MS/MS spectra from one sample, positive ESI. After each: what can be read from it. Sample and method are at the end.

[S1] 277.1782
67.0546 / 34 <C5H7+>; 79.0544 / 30 <C6H7+>
81.0700 / 66 <C6H9+>; 93.0699 / 72 <C7H9+>
95.0856 / 62 <C7H11+>; 97.0648 / 37 <C6H9O+>
105.0699 / 32 <C8H9+>; 107.0856 / 64 <C8H11+>
109.0649 / 36 <C7H9O+>; 109.1012 / 74 <C8H13+>
119.0856 / 38 <C9H11+>; 121.1012 / 52
123.0805 / 31; 125.0597 / 98 <C7H9O2+>
133.1012 / 47 <C10H13+>; 135.1169 / 43 <C10H15+>
137.0961 / 30 <C9H13O+>; 147.1169 / 49
149.0962 / 34 <C10H13O+>; 149.1326 / 32 <C11H17+>
259.1693 / 34 <C17H23O2+>; 277.1787 / 100 <C17H25O3+ (precursor)>
Result: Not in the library, but it fragments like 4,4a-Dimethyl-6-prop-1-en-2-yl-1,3,4,5,6,7-hexahydronaphthalen-2-one (C=C(C)C1CC=C2CC(=O)CC(C)C2(C)C1) offset by +58.0055 = +C2H2O2. Ion C17H25O3+, neutral C17H24O3. The scaffold is a hypothesis. Retention 3.1 min.

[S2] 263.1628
79.0544 / 39 <C6H7+>; 81.0700 / 80 <C6H9+>
93.0699 / 84 <C7H9+>; 95.0491 / 44 <C6H7O+>
95.0856 / 72 <C7H11+>; 99.0440 / 47
105.0699 / 44 <C8H9+>; 107.0856 / 83 <C8H11+>
109.0648 / 45 <C7H9O+>; 109.1011 / 40 <C8H13+>
119.0855 / 52 <C9H11+>; 121.1012 / 85
123.0441 / 100; 123.0804 / 44
125.0962 / 71; 133.1012 / 61 <C10H13+>
135.0804 / 40; 135.1167 / 54 <C10H15+>
147.1167 / 52 <C11H15+>; 161.0960 / 46
203.1432 / 53; 263.1634 / 92 <C16H23O3+ (precursor)>
Result: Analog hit: FA 18:3;O2 | [M+H-H2O]+ | delta -30.0470 | -C2H6. Ion formula C16H23O3+. The formula is firmer than the structure. Retention 3.2 min.

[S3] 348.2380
55.0546 / 5 <C4H7+>; 67.0545 / 4
69.0337 / 3; 79.0543 / 2
81.0700 / 4; 83.0856 / 10 <C6H11+>
93.0699 / 3; 97.1012 / 36 <C7H13+>
98.1044 / 3; 107.0855 / 9 <C8H11+>
125.0960 / 59; 126.0994 / 5
135.0803 / 6; 143.1066 / 14 <C8H15O2+>
149.0597 / 14 <C9H9O2+>; 153.0910 / 7 <C9H13O2+>
165.0546 / 14 <C9H9O3+>; 171.1015 / 21 <C9H15O3+>
189.1121 / 100 <C9H17O4+>; 190.1154 / 10
313.2003 / 11 <C17H29O5+>; 314.2035 / 2
Result: C17H34NO6+; most likely C17H30O6 as [M+NH4]+. No structure assigned. Class: Fatty Acyls. Retention 3.3 min.

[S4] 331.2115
55.0547 / 9 <C4H7+>; 81.0700 / 10 <C6H9+>
83.0856 / 16 <C6H11+>; 95.0855 / 10 <C7H11+>
97.1012 / 51 <C7H13+>; 99.0804 / 10 <C6H11O+>
105.0335 / 10 <C7H5O+>; 107.0855 / 17 <C8H11+>
109.1012 / 8 <C8H13+>; 121.0284 / 9 <C7H5O2+>
121.1011 / 8; 125.0961 / 80
135.0804 / 8; 143.1067 / 12 <C8H15O2+>
149.0597 / 57 <C9H9O2+>; 153.0910 / 14 <C9H13O2+>
165.0547 / 50 <C9H9O3+>; 171.1015 / 24 <C9H15O3+>
177.1638 / 10 <C13H21+>; 189.1121 / 100 <C9H17O4+>
190.1155 / 10; 279.1950 / 62
Result: C17H31O6+; most likely C17H30O6 as [M+H]+. No structure assigned. Retention 3.3 min.

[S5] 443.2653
59.0496 / 78 <C3H7O+>; 71.0494 / 60 <C4H7O+>
81.0700 / 42 <C6H9+>; 85.0285 / 48 <C4H5O2+>
93.0699 / 51 <C7H9+>; 95.0491 / 29 <C6H7O+>
95.0856 / 50 <C7H11+>; 97.0649 / 28 <C6H9O+>
97.1012 / 52 <C7H13+>; 99.0441 / 55 <C5H7O2+>
107.0856 / 60 <C8H11+>; 109.0648 / 28 <C7H9O+>
109.1013 / 34 <C8H13+>; 121.1012 / 29
123.0805 / 33; 125.0962 / 100
133.1013 / 32 <C10H13+>; 135.1170 / 37 <C10H15+>
189.1122 / 44 <C9H17O4+>; 209.1172 / 28 <C12H17O3+>
227.1278 / 70 <C12H19O4+>; 425.2540 / 32 <C23H37O7+>
Result: Composition C23H39O8+; not identified further. Retention 3.4 min.

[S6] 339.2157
67.0546 / 16 <C5H7+>; 71.0495 / 13 <C4H7O+>
71.0858 / 22 <C5H11+>; 81.0701 / 25 <C6H9+>
93.0699 / 23 <C7H9+>; 95.0856 / 35 <C7H11+>
99.0441 / 17 <C5H7O2+>; 99.0805 / 26 <C6H11O+>
107.0856 / 22 <C8H11+>; 109.0648 / 15
109.1012 / 20 <C8H13+>; 119.0856 / 15 <C9H11+>
121.1013 / 17; 123.0804 / 23
125.0961 / 16; 133.1012 / 14 <C10H13+>
149.0963 / 15; 151.1119 / 14 <C10H15O+>
163.1118 / 12 <C11H15O+>; 165.0912 / 13 <C10H13O2+>
205.1226 / 15 <C13H17O2+>; 339.2146 / 100 <C19H31O5+ (precursor)>
Result: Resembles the [M+H]+ spectrum of FA 18:3;O (m/z 295.2268); the precursor differs by +CO2. Formula C19H30O5, [M+H]+. Likely change: a carboxyl group added. Treat the relationship as a lead only. Retention 3.5 min.

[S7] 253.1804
57.0704 / 67 <C4H9+>; 67.0546 / 43 <C5H7+>
69.0702 / 64 <C5H9+>; 71.0858 / 100 <C5H11+>
81.0700 / 78 <C6H9+>; 83.0857 / 52 <C6H11+>
85.0649 / 31; 93.0700 / 34 <C7H9+>
95.0856 / 97 <C7H11+>; 97.1013 / 45 <C7H13+>
99.0805 / 76 <C6H11O+>; 107.0856 / 35 <C8H11+>
109.1013 / 57 <C8H13+>; 119.0856 / 43 <C9H11+>
123.0441 / 59; 133.1012 / 43 <C10H13+>
137.0962 / 52 <C9H13O+>; 147.1169 / 34 <C11H15+>
179.1067 / 58; 217.1953 / 57
235.1696 / 46 <C15H23O2+>; 253.1801 / 71 <C15H25O3+ (precursor)>
Result: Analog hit: FA 18:3;O | [M+H]+ | delta -42.0470 | -C3H6. Likely C15H24O3, observed as [M+H]+. The link is tentative. Retention 3.9 min.

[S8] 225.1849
55.0548 / 41 <C4H7+>; 57.0704 / 18 <C4H9+>
67.0546 / 37 <C5H7+>; 69.0702 / 44 <C5H9+>
71.0495 / 21 <C4H7O+>; 71.0859 / 100 <C5H11+>
81.0701 / 60 <C6H9+>; 83.0857 / 23 <C6H11+>
93.0699 / 19 <C7H9+>; 95.0856 / 98 <C7H11+>
97.1013 / 39 <C7H13+>; 99.0805 / 78 <C6H11O+>
109.1013 / 74 <C8H13+>; 123.1169 / 28 <C9H15+>
137.0962 / 18 <C9H13O+>; 149.0962 / 18
151.1120 / 21 <C10H15O+>; 165.1641 / 26 <C12H21+>
197.1899 / 23 <C13H25O+>; 207.1383 / 43
207.1744 / 44 <C14H23O+>; 225.1850 / 31 <C14H25O2+ (precursor)>
Result: Composition C14H25O2+; not identified further. Retention 4.0 min.

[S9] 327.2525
57.0704 / 39 <C4H9+>; 67.0546 / 47 <C5H7+>
69.0702 / 51 <C5H9+>; 71.0858 / 50 <C5H11+>
81.0701 / 86 <C6H9+>; 83.0857 / 44 <C6H11+>
93.0700 / 54 <C7H9+>; 95.0856 / 100 <C7H11+>
97.1013 / 48 <C7H13+>; 99.0805 / 43 <C6H11O+>
107.0856 / 46 <C8H11+>; 109.1013 / 72 <C8H13+>
119.0856 / 34 <C9H11+>; 121.1012 / 38
123.0804 / 29; 123.1169 / 37 <C9H15+>
125.0962 / 46; 133.1012 / 34 <C10H13+>
137.0962 / 27 <C9H13O+>; 200.1282 / 29
309.2418 / 38 <C19H33O3+>; 327.2527 / 30 <C19H35O4+ (precursor)>
Result: Composition C19H35O4+; not identified further. Retention 4.0 min.

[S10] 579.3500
55.0548 / 17 <C4H7+>; 57.0704 / 15 <C4H9+>
67.0546 / 20 <C5H7+>; 69.0703 / 17 <C5H9+>
81.0700 / 31 <C6H9+>; 83.0856 / 29 <C6H11+>
93.0700 / 17 <C7H9+>; 95.0856 / 35 <C7H11+>
97.1012 / 42 <C7H13+>; 107.0856 / 33 <C8H11+>
109.1013 / 24 <C8H13+>; 119.0857 / 14 <C9H11+>
121.1012 / 16; 123.0803 / 15
125.0962 / 65; 135.0804 / 14
189.1124 / 29 <C9H17O4+>; 227.1281 / 100 <C12H19O4+>
228.1314 / 18; 245.1380 / 43
525.3793 / 16; 579.3524 / 88 <C30H52NaO9+ (precursor)>
Result: Composition C30H52NaO9+; not identified further. Another ion of the same compound would help confirm this. Retention 4.1 min.

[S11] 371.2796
57.0703 / 35 <C4H9+>; 67.0546 / 39 <C5H7+>
69.0702 / 31 <C5H9+>; 81.0700 / 69 <C6H9+>
83.0856 / 17 <C6H11+>; 93.0699 / 23 <C7H9+>
95.0855 / 69 <C7H11+>; 97.1012 / 19 <C7H13+>
105.0335 / 100 <C7H5O+>; 107.0855 / 24 <C8H11+>
109.1012 / 52 <C8H13+>; 121.1012 / 24
123.1167 / 24 <C9H15+>; 125.0962 / 15
127.1117 / 21 <C8H15O+>; 135.1168 / 22 <C10H15+>
139.1118 / 23 <C9H15O+>; 163.0754 / 78 <C10H11O2+>
169.1224 / 59 <C10H17O2+>; 279.2314 / 46 <C18H31O2+>
353.2690 / 43 <C21H37O4+>; 354.2729 / 14
Result: C21H39O5+; most likely C21H38O5 as [M+H]+. No structure assigned. Retention 4.1 min.

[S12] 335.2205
57.0704 / 7 <C4H9+>; 69.0703 / 8 <C5H9+>
71.0858 / 12 <C5H11+>; 81.0700 / 12 <C6H9+>
85.0651 / 6 <C5H9O+>; 93.0700 / 9 <C7H9+>
95.0856 / 14 <C7H11+>; 99.0440 / 8 <C5H7O2+>
99.0805 / 13 <C6H11O+>; 107.0857 / 9 <C8H11+>
109.0647 / 6 <C7H9O+>; 109.1012 / 7 <C8H13+>
111.0804 / 9 <C7H11O+>; 119.0856 / 6 <C9H11+>
121.1012 / 9; 123.0804 / 10
127.0390 / 6 <C6H7O3+>; 151.1118 / 9 <C10H15O+>
165.1275 / 6 <C11H17O+>; 253.0163 / 10
317.2109 / 5 <C20H29O3+>; 335.2191 / 100 <C20H31O4+ (precursor)>
Result: Composition C20H31O4+; not identified further. Retention 4.1 min.

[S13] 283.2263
55.0547 / 21 <C4H7+>; 57.0704 / 34 <C4H9+>
67.0546 / 48 <C5H7+>; 69.0702 / 33 <C5H9+>
71.0859 / 36 <C5H11+>; 79.0544 / 22 <C6H7+>
81.0701 / 83 <C6H9+>; 83.0856 / 27 <C6H11+>
85.0648 / 22 <C5H9O+>; 93.0699 / 39 <C7H9+>
95.0856 / 100 <C7H11+>; 97.1012 / 28 <C7H13+>
99.0805 / 24 <C6H11O+>; 107.0856 / 34 <C8H11+>
109.1013 / 65 <C8H13+>; 121.1012 / 38
123.1168 / 31 <C9H15+>; 125.0962 / 44
135.1169 / 29 <C10H15+>; 149.1327 / 22 <C11H17+>
155.1068 / 92; 265.2161 / 70 <C17H29O2+>
Result: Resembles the [M+H]+ spectrum of FA 18:3;O (m/z 295.2268); the precursor differs by -C. Likely C17H30O3, observed as [M+H]+. The link is tentative. Retention 4.2 min.

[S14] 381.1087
57.0704 / 85 <C4H9+>; 67.0546 / 37 <C5H7+>
71.0495 / 100 <C4H7O+>; 71.0859 / 55 <C5H11+>
81.0701 / 76 <C6H9+>; 83.0494 / 35 <C5H7O+>
83.0857 / 40 <C6H11+>; 85.0286 / 71 <C4H5O2+>
85.0650 / 37 <C5H9O+>; 93.0700 / 63 <C7H9+>
95.0855 / 69 <C7H11+>; 99.0805 / 47 <C6H11O+>
107.0856 / 55 <C8H11+>; 109.1013 / 69 <C8H13+>
119.0856 / 36 <C9H11+>; 121.1012 / 53
123.0803 / 34; 125.0962 / 42
127.1119 / 70 <C8H15O+>; 133.1009 / 38 <C10H13+>
135.1168 / 38 <C10H15+>; 381.1097 / 46 <C20H22KO5+ (precursor)>
Result: Formula only (level 4): C20H22O5, [M+K]+. Retention 4.2 min.

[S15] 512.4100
57.0704 / 49 <C4H9+>; 69.0702 / 6 <C5H9+>
71.0858 / 41 <C5H11+>; 73.0651 / 5 <C4H9O+>
83.0856 / 6 <C6H11+>; 85.1013 / 33 <C6H13+>
87.0441 / 5 <C4H7O2+>; 89.0597 / 100
90.0630 / 4; 95.0856 / 4
97.1012 / 8 <C7H13+>; 99.1168 / 6 <C7H15+>
109.1012 / 3; 111.1168 / 5 <C8H15+>
117.0910 / 4 <C6H13O2+>; 133.0860 / 64
134.0892 / 4; 177.1123 / 17
221.1382 / 3; 327.2012 / 8
447.3468 / 4; 495.3898 / 7
Result: Best formula C33H50O3 as [M+NH4]+; not identified further. Retention 4.3 min.

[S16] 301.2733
57.0704 / 51 <C4H9+>; 67.0546 / 22 <C5H7+>
69.0703 / 65 <C5H9+>; 71.0858 / 28 <C5H11+>
81.0701 / 56 <C6H9+>; 83.0857 / 76 <C6H11+>
93.0701 / 28 <C7H9+>; 95.0856 / 49 <C7H11+>
97.0651 / 28 <C6H9O+>; 97.1013 / 66 <C7H13+>
107.0856 / 34 <C8H11+>; 109.1012 / 34 <C8H13+>
111.1168 / 27 <C8H15+>; 113.0600 / 33
121.1013 / 64; 123.1172 / 26 <C9H15+>
135.1170 / 63 <C10H15+>; 149.1327 / 52 <C11H17+>
163.1482 / 27 <C12H19+>; 219.2109 / 100 <C16H27+>
237.2213 / 69 <C16H29O+>; 283.2638 / 32 <C18H35O2+>
Result: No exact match. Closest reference: 16-hydroxypalmitic acid, O=C(O)CCCCCCCCCCCCCCCO ([M+H]+ 273.2424), shifted by +28.0313 (+C2H4). So [M+H]+ of C18H36O3. Likely change: C2H4 more (chain two carbons longer, or two methyls). The scaffold is a hypothesis. Retention 5.0 min.

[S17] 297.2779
55.0548 / 34 <C4H7+>; 57.0704 / 90 <C4H9+>
67.0545 / 51 <C5H7+>; 69.0703 / 90 <C5H9+>
71.0494 / 23 <C4H7O+>; 71.0858 / 67 <C5H11+>
81.0700 / 100 <C6H9+>; 83.0857 / 82 <C6H11+>
93.0698 / 49 <C7H9+>; 95.0856 / 99 <C7H11+>
97.0646 / 25 <C6H9O+>; 97.1013 / 71 <C7H13+>
107.0856 / 55 <C8H11+>; 109.1013 / 72 <C8H13+>
111.0804 / 31 <C7H11O+>; 111.1165 / 27 <C8H15+>
121.1012 / 69; 135.1169 / 64 <C10H15+>
149.1321 / 40 <C11H17+>; 183.1381 / 47
233.2260 / 30 <C17H29+>; 279.2313 / 37
Result: Level 3: related to FA 18:1, with +CH2 (+14.0157 Da). Likely C19H36O2, observed as [M+H]+. Reads as one more CH2 (methylated form or homolog). The formula is firmer than the structure. Retention 5.2 min.

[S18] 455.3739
55.0547 / 32 <C4H7+>; 57.0703 / 49 <C4H9+>
67.0545 / 29 <C5H7+>; 69.0703 / 35 <C5H9+>
71.0859 / 35 <C5H11+>; 79.0543 / 28 <C6H7+>
81.0701 / 84 <C6H9+>; 83.0856 / 48 <C6H11+>
95.0855 / 100 <C7H11+>; 97.1012 / 67 <C7H13+>
107.0855 / 34 <C8H11+>; 109.0647 / 34 <C7H9O+>
109.1015 / 52 <C8H13+>; 121.1011 / 59
123.1168 / 29 <C9H15+>; 125.0963 / 49
133.1010 / 31 <C10H13+>; 139.1116 / 30 <C9H15O+>
175.1113 / 28 <C12H15O+>; 184.8891 / 49
211.1333 / 36 <C12H19O3+>; 455.3735 / 47 <C27H51O5+ (precursor)>
Result: Composition C27H51O5+; not identified further. Retention 5.3 min.

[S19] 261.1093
57.0704 / 12 <C4H9+>; 83.0496 / 6 <C5H7O+>
84.9599 / 20; 95.0494 / 3 <C6H7O+>
95.0859 / 4 <C7H11+>; 99.0438 / 3 <C5H7O2+>
105.0695 / 4 <C8H9+>; 109.0649 / 3 <C7H9O+>
109.1005 / 4 <C8H13+>; 123.0804 / 19
125.0958 / 4; 127.0757 / 3 <C7H11O2+>
130.1614 / 3; 137.0965 / 4 <C9H13O+>
151.0760 / 22 <C9H11O2+>; 165.1276 / 3 <C11H17O+>
197.1170 / 4 <C11H17O3+>; 207.1385 / 5
225.1488 / 5; 237.9089 / 16
261.1098 / 100 <C13H18NaO4+ (precursor)>
Result: C13H18NaO4+; most likely C13H18O4 as [M+Na]+. No structure assigned. Class: Benzene and substituted derivatives. Another ion of the same compound would help confirm this. Retention 8.3 min.

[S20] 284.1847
57.0705 / 21 <C4H9+>; 71.0495 / 21 <C4H7O+>
81.0699 / 27 <C6H9+>; 85.0649 / 25 <C5H9O+>
89.0598 / 25; 93.0699 / 29 <C7H9+>
95.0491 / 28 <C6H7O+>; 95.0856 / 59 <C7H11+>
99.0443 / 100 <C5H7O2+>; 99.0806 / 24 <C6H11O+>
107.0490 / 20 <C7H7O+>; 107.0855 / 46 <C8H11+>
109.0647 / 23 <C7H9O+>; 123.0806 / 28
125.0960 / 52; 139.1113 / 19 <C9H15O+>
161.0957 / 22; 163.0758 / 53
181.1225 / 21 <C11H17O2+>; 223.1335 / 27 <C13H19O3+>
247.1331 / 19; 265.1434 / 31
Result: Composition C15H26NO4+; not identified further. Retention 8.5 min.

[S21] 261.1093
57.0703 / 2 <C4H9+>; 67.0547 / 3 <C5H7+>
81.0701 / 6 <C6H9+>; 83.0495 / 4 <C5H7O+>
84.9595 / 3; 87.0446 / 3 <C4H7O2+>
111.0808 / 3 <C7H11O+>; 123.0805 / 15
123.1177 / 4 <C9H15+>; 124.0845 / 3
125.0961 / 3; 151.0755 / 16 <C9H11O2+>
197.1153 / 3; 207.1386 / 6
219.8109 / 3; 225.1478 / 4
237.9079 / 10; 261.1093 / 100 <C13H18NaO4+ (precursor)>
Result: C13H18NaO4+; most likely C13H18O4 as [M+Na]+. No structure assigned. Class: Benzene and substituted derivatives. Another ion of the same compound would help confirm this. Retention 8.8 min.

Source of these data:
Sample origin: Homo sapiens
Mass spectrometer: Q Exactive
Time: day 2
Material: oral cavity swab
Extract: ethanol-water (9:1)
Method: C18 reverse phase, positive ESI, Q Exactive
Keywords: SEED, untargeted metabolomics, fecal
